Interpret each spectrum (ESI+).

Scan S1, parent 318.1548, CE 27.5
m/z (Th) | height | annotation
156.1020 | 100.0 | C8H14NO2+ (C6H10O5 lost)
138.0914 | 19.6 | C8H12NO+ (C6H12O6 lost)
85.0290 | 8.4 | C4H5O2+
126.0916 | 7.3 | C7H12NO+ (C7H12O6 lost)
110.0605 | 5.5 | C6H8NO+
86.0970 | 4.4 | C5H12N+
69.0343 | 3.8 | 
318.1548 | 3.6 | precursor
173.1285 | 3.5 | 
110.0969 | 3.1 | 
97.0291 | 2.9 | 
96.0449 | 2.8 | 
121.0652 | 2.8 | 
97.0527 | 2.0 | 
Call: Likely formula C14H23NO7 ([M+H]+, ion C14H24NO7+).

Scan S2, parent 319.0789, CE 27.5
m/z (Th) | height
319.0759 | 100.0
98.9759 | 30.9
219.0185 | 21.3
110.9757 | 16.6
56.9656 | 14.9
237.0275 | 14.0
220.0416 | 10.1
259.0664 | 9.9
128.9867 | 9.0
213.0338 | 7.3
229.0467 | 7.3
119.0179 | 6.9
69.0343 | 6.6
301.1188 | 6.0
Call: No annotation.

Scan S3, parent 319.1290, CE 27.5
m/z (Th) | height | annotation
301.1185 | 100.0 | C16H17N2O4+ (H2O lost)
319.1247 | 39.2 | 
270.1000 | 20.4 | C15H14N2O3+•
85.0291 | 20.0 | C4H5O2+
111.0445 | 13.5 | C6H7O2+
272.1159 | 13.5 | C15H16N2O3+•
227.1181 | 13.3 | C14H15N2O+ (C2H4O4 lost)
277.1299 | 12.8 | 
157.0498 | 11.1 | C7H9O4+ (C9H10N2O lost)
255.1130 | 10.9 | C15H15N2O2+ (CH2O2 + H2O lost)
283.1077 | 10.8 | C16H15N2O3+ (2 H2O lost)
226.1098 | 9.3 | 
69.0343 | 8.4 | C4H5O+
273.1230 | 8.4 | 
Call: Likely formula C16H18N2O5 ([M+H]+, ion C16H19N2O5+).

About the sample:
Source given for the study: Melia azedarach
MS platform: Q Exactive
Data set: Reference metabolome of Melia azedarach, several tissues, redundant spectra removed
